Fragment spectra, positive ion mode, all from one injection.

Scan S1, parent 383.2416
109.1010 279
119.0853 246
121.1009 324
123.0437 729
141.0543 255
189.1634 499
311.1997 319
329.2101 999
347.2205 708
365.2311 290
Composition C21H35O6+; not identified further. Class: Prenol lipids. Confidence 1.00. Retention 3.6 min.
Peak assignments: 109.1010: C8H13+; 119.0853: C9H11+; 123.0437: C7H7O2+; 141.0543: C7H9O3+; 189.1634: C14H21+ loss of C7H14O6; 311.1997: C21H27O2+ loss of H8O4; 329.2101: C21H29O3+ loss of 3 H2O; 347.2205: C21H31O4+ loss of 2 H2O; 365.2311: C21H33O5+ loss of H2O

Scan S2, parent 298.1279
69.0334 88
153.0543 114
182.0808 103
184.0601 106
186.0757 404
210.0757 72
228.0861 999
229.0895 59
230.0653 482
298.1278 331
Composition C14H20NO6+; not identified further. Confidence 0.95. Retention 3.6 min.
Peak assignments: 69.0334: C4H5O+; 153.0543: C8H9O3+ loss of C6H11NO3; 182.0808: C9H12NO3+ loss of C5H8O3; 184.0601: C8H10NO4+ loss of C6H10O2; 186.0757: C8H12NO4+ loss of C6H8O2; 210.0757: C10H12NO4+ loss of C4H8O2; 228.0861: C10H14NO5+ loss of C4H6O; 230.0653: C9H12NO6+ loss of C5H8; 298.1278: C14H20NO6+ (precursor)

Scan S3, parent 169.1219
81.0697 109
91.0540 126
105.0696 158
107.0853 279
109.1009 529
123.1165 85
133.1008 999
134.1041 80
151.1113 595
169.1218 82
Composition C10H17O2+; not identified further. Class: Lactones. Confidence 1.00. Retention 3.6 min.
Peak assignments: 81.0697: C6H9+ loss of C4H8O2; 91.0540: C7H7+ loss of C3H10O2; 105.0696: C8H9+ loss of C2H8O2; 107.0853: C8H11+ loss of C2H6O2; 109.1009: C8H13+ loss of C2H4O2; 123.1165: C9H15+ loss of CH2O2; 133.1008: C10H13+ loss of 2 H2O; 151.1113: C10H15O+ loss of H2O; 169.1218: C10H17O2+ (precursor)

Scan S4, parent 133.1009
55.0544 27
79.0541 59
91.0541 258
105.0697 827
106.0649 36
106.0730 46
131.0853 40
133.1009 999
Composition C10H13+; not identified further. Confidence 1.00. Retention 3.6 min.
Peak assignments: 79.0541: C6H7+ loss of C4H6; 91.0541: C7H7+ loss of C3H6; 105.0697: C8H9+ loss of C2H4; 133.1009: C10H13+ (precursor)

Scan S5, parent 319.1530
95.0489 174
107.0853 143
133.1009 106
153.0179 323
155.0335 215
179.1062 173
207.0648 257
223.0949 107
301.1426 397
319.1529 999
Composition C18H23O5+; not identified further. Confidence 1.00. Retention 3.6 min.
Peak assignments: 95.0489: C6H7O+; 107.0853: C8H11+; 133.1009: C10H13+ loss of C8H10O5; 153.0179: C7H5O4+ loss of C11H18O; 155.0335: C7H7O4+ loss of C11H16O; 179.1062: C11H15O2+ loss of C7H8O3; 207.0648: C11H11O4+ loss of C7H12O; 301.1426: C18H21O4+ loss of H2O; 319.1529: C18H23O5+ (precursor)

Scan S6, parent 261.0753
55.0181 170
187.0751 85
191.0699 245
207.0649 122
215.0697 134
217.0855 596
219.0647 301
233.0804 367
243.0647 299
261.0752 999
Composition C14H13O5+; not identified further. Confidence 1.00. Retention 3.6 min.
Peak assignments: 55.0181: C3H3O+; 187.0751: C12H11O2+ loss of C2H2O3; 191.0699: C11H11O3+ loss of C3H2O2; 207.0649: C11H11O4+ loss of C3H2O; 215.0697: C13H11O3+ loss of CH2O2; 217.0855: C13H13O3+ loss of CO2; 219.0647: C12H11O4+ loss of C2H2O; 233.0804: C13H13O4+ loss of CO; 243.0647: C14H11O4+ loss of H2O; 261.0752: C14H13O5+ (precursor)

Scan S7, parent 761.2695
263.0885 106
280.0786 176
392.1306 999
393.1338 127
Unassigned. Retention 3.6 min.

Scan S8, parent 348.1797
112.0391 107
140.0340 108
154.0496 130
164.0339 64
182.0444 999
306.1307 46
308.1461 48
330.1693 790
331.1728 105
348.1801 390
Ion C19H26NO5+, likely [M+H]+ of C19H25NO5; structure open. Confidence 0.99. Retention 3.6 min.
Peak assignments: 112.0391: C5H6NO2+; 140.0340: C6H6NO3+; 154.0496: C7H8NO3+ loss of C12H18O2; 164.0339: C8H6NO3+ loss of C11H20O2; 182.0444: C8H8NO4+ loss of C11H18O; 330.1693: C19H24NO4+ loss of H2O; 348.1801: C19H26NO5+ (precursor)

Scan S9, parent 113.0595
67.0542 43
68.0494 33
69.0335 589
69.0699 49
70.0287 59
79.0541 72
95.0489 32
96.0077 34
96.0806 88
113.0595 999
Composition C6H9O2+; not identified further. Confidence 1.00. Retention 3.7 min.
Candidates for C6H10O3 [M+H-H2O]+, with the chance of each: 39% (Hydroxyethyl)methacrylate, C=C(C)C(=O)OCCO; 61% something else
Peak assignments: 67.0542: C5H7+ loss of CH2O2; 69.0335: C4H5O+ loss of C2H4O; 69.0699: C5H9+ loss of CO2; 95.0489: C6H7O+ loss of H2O; 113.0595: C6H9O2+ (precursor)

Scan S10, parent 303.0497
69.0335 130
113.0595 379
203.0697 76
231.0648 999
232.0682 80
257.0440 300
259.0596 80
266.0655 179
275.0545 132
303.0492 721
Composition C15H11O7+; not identified further. Confidence 1.00. Retention 3.7 min.
Peak assignments: 69.0335: C4H5O+; 203.0697: C12H11O3+ loss of C3O4; 231.0648: C13H11O4+ loss of C2O3; 257.0440: C14H9O5+ loss of CH2O2; 259.0596: C14H11O5+ loss of CO2; 275.0545: C14H11O6+ loss of CO; 303.0492: C15H11O7+ (precursor)

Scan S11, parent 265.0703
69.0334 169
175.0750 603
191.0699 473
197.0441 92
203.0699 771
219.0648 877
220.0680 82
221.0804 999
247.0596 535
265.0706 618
Ion C13H13O6+, likely [M+H]+ of C13H12O6; structure open. Confidence 0.92. Retention 3.7 min.
Candidates for C13H12O6 [M+H]+, with the chance of each: 26% COc1cc(O)c2c(c1)C1OC(=O)CC1(C)OC2=O; 74% something else
Peak assignments: 69.0334: C4H5O+ loss of C9H8O5; 175.0750: C11H11O2+ loss of C2H2O4; 191.0699: C11H11O3+ loss of C2H2O3; 197.0441: C9H9O5+ loss of C4H4O; 203.0699: C12H11O3+ loss of CH2O3; 219.0648: C12H11O4+ loss of CH2O2; 221.0804: C12H13O4+ loss of CO2; 247.0596: C13H11O5+ loss of H2O; 265.0706: C13H13O6+ (precursor)

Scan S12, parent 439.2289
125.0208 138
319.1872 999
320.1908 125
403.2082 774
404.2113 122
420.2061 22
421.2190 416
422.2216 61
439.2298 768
Ion C21H36NaO8+, likely [M+Na]+ of C21H36O8; structure open. Confidence 0.95. Retention 3.7 min.
Candidates for C21H36O8 [M+Na]+, with the chance of each: 12% CC1CC2(CO2)C(O)C(C)C(O)C(C)C(=O)OC(C(C)O)C(C)C(O)C(C)C1=O; 4% CCC1OC(=O)C(C)C(O)C(C)C(=O)C(C)(O)CC(C)C(=O)C(C)C(O)C1(C)O (in silico); 84% something else
Peak assignments: 125.0208: C4H6NaO3+; 319.1872: C17H28NaO4+ loss of C4H8O4; 421.2190: C21H34NaO7+ loss of H2O; 439.2298: C21H36NaO8+ (precursor)

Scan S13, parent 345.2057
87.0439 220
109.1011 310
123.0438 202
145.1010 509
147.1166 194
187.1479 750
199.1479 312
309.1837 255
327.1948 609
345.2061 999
Composition C21H29O4+; not identified further. Confidence 1.00. Retention 3.7 min.
Peak assignments: 87.0439: C4H7O2+; 109.1011: C8H13+; 123.0438: C7H7O2+; 145.1010: C11H13+; 147.1166: C11H15+ loss of C10H14O4; 187.1479: C14H19+ loss of C7H10O4; 199.1479: C15H19+ loss of C6H10O4; 309.1837: C21H25O2+ loss of 2 H2O; 327.1948: C21H27O3+ loss of H2O; 345.2061: C21H29O4+ (precursor)

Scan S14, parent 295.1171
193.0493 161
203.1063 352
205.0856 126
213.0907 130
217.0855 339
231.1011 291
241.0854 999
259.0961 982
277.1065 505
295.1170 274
Composition C15H19O6+; not identified further. Confidence 1.00. Retention 3.7 min.
Peak assignments: 193.0493: C10H9O4+ loss of C5H10O2; 203.1063: C13H15O2+ loss of C2H4O4; 205.0856: C12H13O3+ loss of C3H6O3; 213.0907: C14H13O2+ loss of CH6O4; 217.0855: C13H13O3+ loss of C2H6O3; 231.1011: C14H15O3+ loss of CH2O2 + H2O; 241.0854: C15H13O3+ loss of 3 H2O; 259.0961: C15H15O4+ loss of 2 H2O; 277.1065: C15H17O5+ loss of H2O; 295.1170: C15H19O6+ (precursor)

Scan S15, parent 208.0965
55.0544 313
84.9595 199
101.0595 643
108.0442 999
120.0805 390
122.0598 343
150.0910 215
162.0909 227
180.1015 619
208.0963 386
Composition C11H14NO3+; not identified further. Confidence 0.99. Retention 3.7 min.
Peak assignments: 55.0544: C4H7+ loss of C7H7NO3; 101.0595: C5H9O2+ loss of C6H5NO; 108.0442: C6H6NO+ loss of C5H8O2; 120.0805: C8H10N+ loss of C3H4O3; 122.0598: C7H8NO+ loss of C4H6O2; 150.0910: C9H12NO+ loss of C2H2O2; 162.0909: C10H12NO+ loss of CH2O2; 180.1015: C10H14NO2+ loss of CO; 208.0963: C11H14NO3+ (precursor)

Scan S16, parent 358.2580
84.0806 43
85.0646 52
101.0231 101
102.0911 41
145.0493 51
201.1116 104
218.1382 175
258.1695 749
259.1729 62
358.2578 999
Ion C19H36NO5+, likely [M+H]+ of C19H35NO5; structure open. Confidence 0.97. Retention 3.7 min.
Candidates for C19H35NO5 [M+H]+, with the chance of each: 20% CCCCOC(=O)CCC(=O)OCCN1C(C)(C)CC(O)CC1(C)C (in silico); 3% CC(C)COC(=O)CCC(=O)OCCN1C(C)(C)CC(O)CC1(C)C (in silico); 77% something else
Peak assignments: 84.0806: C5H10N+; 85.0646: C5H9O+; 101.0231: C4H5O3+; 102.0911: C5H12NO+; 145.0493: C6H9O4+; 201.1116: C10H17O4+ loss of C9H19NO; 218.1382: C10H20NO4+ loss of C9H16O; 258.1695: C13H24NO4+ loss of C6H12O; 358.2578: C19H36NO5+ (precursor)

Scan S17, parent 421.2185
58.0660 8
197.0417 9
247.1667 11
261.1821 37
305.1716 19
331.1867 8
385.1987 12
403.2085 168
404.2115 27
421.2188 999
Ion C21H34NaO7+, likely [M+Na]+ of C21H34O7; structure open. Confidence 0.96. Retention 3.7 min.
Peak assignments: 197.0417: C7H10NaO5+; 247.1667: C14H24NaO2+ loss of C7H10O5; 261.1821: C15H26NaO2+ loss of C6H8O5; 305.1716: C16H26NaO4+ loss of C5H8O3; 331.1867: C18H28NaO4+ loss of C3H6O3; 403.2085: C21H32NaO6+ loss of H2O; 421.2188: C21H34NaO7+ (precursor)

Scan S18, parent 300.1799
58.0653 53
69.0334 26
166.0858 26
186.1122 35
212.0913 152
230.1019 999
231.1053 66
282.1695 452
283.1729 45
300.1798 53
Composition C15H26NO5+; not identified further. Confidence 1.00. Retention 3.7 min.
Peak assignments: 58.0653: C3H8N+; 212.0913: C10H14NO4+ loss of C5H12O; 230.1019: C10H16NO5+ loss of C5H10; 282.1695: C15H24NO4+ loss of H2O; 300.1798: C15H26NO5+ (precursor)

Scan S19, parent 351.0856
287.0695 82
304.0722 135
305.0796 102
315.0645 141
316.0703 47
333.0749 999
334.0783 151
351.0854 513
Ion C20H15O6+, likely [M+H]+ of C20H14O6; structure open. Confidence 0.88. Retention 3.7 min.
Candidates for C20H14O6 [M+H]+, with the chance of each: 23% 4,7,8,9,10-pentahydroxy-8,9-dihydro-7H-perylen-3-one, O=C1C=Cc2c3ccc(O)c4c3c(c3ccc(O)c1c23)C(O)C(O)C4O; 20% Stemphyltoxin II, O=C1CCC2(O)c3c(ccc(O)c31)-c1ccc(O)c3c1C2C1OC1C3=O; 16% Alteichin, O=C1CC(O)C2c3c(ccc(O)c31)-c1ccc(O)c3c1C2(O)C=CC3=O; 41% something else
Peak assignments: 287.0695: C19H11O3+ loss of CH2O2 + H2O; 304.0722: C19H12O4+•; 305.0796: C19H13O4+ loss of CH2O2; 315.0645: C20H11O4+ loss of 2 H2O; 333.0749: C20H13O5+ loss of H2O; 351.0854: C20H15O6+ (precursor)

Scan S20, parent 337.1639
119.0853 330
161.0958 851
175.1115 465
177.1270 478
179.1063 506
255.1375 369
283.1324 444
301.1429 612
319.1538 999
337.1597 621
No annotation. Retention 3.7 min.

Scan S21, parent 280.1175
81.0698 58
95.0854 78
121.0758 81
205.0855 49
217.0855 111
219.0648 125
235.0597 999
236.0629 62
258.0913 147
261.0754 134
Ion C14H18NO5+, likely [M+NH4]+ of C14H14O5; structure open. Confidence 0.99. Retention 3.7 min.
Peak assignments: 81.0698: C6H9+ loss of C8H9NO5; 95.0854: C7H11+ loss of C7H7NO5; 205.0855: C12H13O3+ loss of C2H5NO2; 217.0855: C13H13O3+ loss of CH5NO2; 219.0648: C12H11O4+ loss of C2H7NO; 235.0597: C12H11O5+ loss of C2H7N

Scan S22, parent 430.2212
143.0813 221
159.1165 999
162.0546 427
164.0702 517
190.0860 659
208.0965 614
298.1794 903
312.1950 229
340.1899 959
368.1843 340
Composition C24H32NO6+; not identified further. Confidence 0.96. Retention 3.7 min.
Peak assignments: 159.1165: C12H15+; 162.0546: C9H8NO2+; 164.0702: C9H10NO2+; 190.0860: C11H12NO2+; 208.0965: C11H14NO3+; 298.1794: C19H24NO2+ loss of C5H8O4; 312.1950: C20H26NO2+ loss of C4H6O4; 340.1899: C21H26NO3+ loss of C3H6O3; 368.1843: C22H26NO4+ loss of C2H6O2

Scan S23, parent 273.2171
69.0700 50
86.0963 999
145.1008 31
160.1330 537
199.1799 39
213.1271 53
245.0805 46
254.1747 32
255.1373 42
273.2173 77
Ion C14H29N2O3+, likely [M+H]+ of C14H28N2O3; structure open. Class: Carboxylic acids and derivatives. Confidence 0.95. Retention 3.8 min.
Peak assignments: 69.0700: C5H9+; 86.0963: C5H12N+ loss of C9H17NO3; 160.1330: C8H18NO2+ loss of C6H11NO; 273.2173: C14H29N2O3+ (precursor)

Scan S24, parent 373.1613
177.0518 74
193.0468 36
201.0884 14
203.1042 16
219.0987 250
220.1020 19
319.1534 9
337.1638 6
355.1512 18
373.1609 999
Ion C19H26NaO6+, likely [M+Na]+ of C19H26O6; structure open. Confidence 0.95. Retention 3.8 min.
Peak assignments: 177.0518: C8H10NaO3+ loss of C11H16O3; 193.0468: C8H10NaO4+ loss of C11H16O2; 201.0884: C11H14NaO2+ loss of C8H12O4; 203.1042: C11H16NaO2+ loss of C8H10O4; 219.0987: C11H16NaO3+ loss of C8H10O3; 355.1512: C19H24NaO5+ loss of H2O; 373.1609: C19H26NaO6+ (precursor)

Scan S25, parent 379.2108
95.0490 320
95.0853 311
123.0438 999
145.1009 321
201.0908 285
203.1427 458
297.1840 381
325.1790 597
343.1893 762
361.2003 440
Ion C21H31O6+, likely [M+H]+ of C21H30O6; structure open. Confidence 0.95. Retention 3.8 min.
Peak assignments: 95.0490: C6H7O+; 95.0853: C7H11+; 123.0438: C7H7O2+; 145.1009: C11H13+; 201.0908: C13H13O2+ loss of C8H18O4; 203.1427: C14H19O+ loss of C7H12O5; 297.1840: C20H25O2+ loss of CH6O4; 325.1790: C21H25O3+ loss of 3 H2O; 343.1893: C21H27O4+ loss of 2 H2O; 361.2003: C21H29O5+ loss of H2O

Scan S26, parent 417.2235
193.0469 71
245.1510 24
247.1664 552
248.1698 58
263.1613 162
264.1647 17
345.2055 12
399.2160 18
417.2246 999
Ion C22H34NaO6+, likely [M+Na]+ of C22H34O6; structure open. Class: Prenol lipids. Confidence 0.95. Retention 3.8 min.
Candidates for C22H34O6 [M+Na]+, with the chance of each: 44% Guignardone W, COC1CC(O)C2=C(CC3C(C(C)=CCC(O)C(C)(C)O)CCC3(C)O2)C1=O; 56% something else
Peak assignments: 193.0469: C8H10NaO4+; 245.1510: C14H22NaO2+ loss of C8H12O4; 247.1664: C14H24NaO2+ loss of C8H10O4; 263.1613: C14H24NaO3+ loss of C8H10O3; 417.2246: C22H34NaO6+ (precursor)

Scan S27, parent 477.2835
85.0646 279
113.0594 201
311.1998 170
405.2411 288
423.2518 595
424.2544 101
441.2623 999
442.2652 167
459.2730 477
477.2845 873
Composition C27H41O7+; not identified further. Confidence 1.00. Retention 3.8 min.
Peak assignments: 85.0646: C5H9O+; 113.0594: C6H9O2+; 311.1998: C21H27O2+ loss of C6H14O5; 405.2411: C27H33O3+ loss of H8O4; 423.2518: C27H35O4+ loss of 3 H2O; 441.2623: C27H37O5+ loss of 2 H2O; 459.2730: C27H39O6+ loss of H2O; 477.2845: C27H41O7+ (precursor)

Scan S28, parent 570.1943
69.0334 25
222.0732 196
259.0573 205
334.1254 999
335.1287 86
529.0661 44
Unassigned. Retention 3.8 min.

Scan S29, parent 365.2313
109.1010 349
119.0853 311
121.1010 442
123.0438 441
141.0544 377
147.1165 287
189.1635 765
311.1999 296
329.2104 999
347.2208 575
Composition C21H33O5+; not identified further. Confidence 1.00. Retention 3.9 min.
Peak assignments: 109.1010: C8H13+; 119.0853: C9H11+; 123.0438: C7H7O2+; 141.0544: C7H9O3+; 147.1165: C11H15+; 189.1635: C14H21+ loss of C7H12O5; 311.1999: C21H27O2+ loss of 3 H2O; 329.2104: C21H29O3+ loss of 2 H2O; 347.2208: C21H31O4+ loss of H2O

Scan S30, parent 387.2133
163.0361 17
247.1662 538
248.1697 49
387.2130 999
Ion C21H32NaO5+, likely [M+Na]+ of C21H32O5; structure open. Confidence 0.98. Retention 3.9 min.
Candidates for C21H32O5 [M+Na]+, with the chance of each: 22% Talarolutin B, CC1CC(=O)C2=C(O1)OC1(C)CCC3C(C)(C)C(O)CC(O)C3(C)C1C2; 11% Tricycloalternarene 6a, CC(CCC(O)C(C)(C)O)C1=CCC2(C)OC3=C(CC12)C(=O)CCC3O; 11% Tricycloalternarene E, CC(CO)CCCC(C)C1=CCC2(C)OC3=C(CC12O)C(=O)C(O)CC3; 8% Tricycloalternarene 6b, CC(CCC(O)C(C)(C)O)C1=CCC2(C)OC3=C(CC12)C(=O)C(O)CC3; 48% something else
Peak assignments: 247.1662: C14H24NaO2+ loss of C7H8O3; 387.2130: C21H32NaO5+ (precursor)

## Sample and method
Organism: Alternaria
Instrument: Q Exactive
Sample: time: 3 weeks; material: fungal culture extract; extract: ethyl acetate; method: C18 reverse phase, positive ESI, Q Exactive
Project: Chemical and Genetic Fungal Diversity
Keywords: LCMS, ALTERNARIA
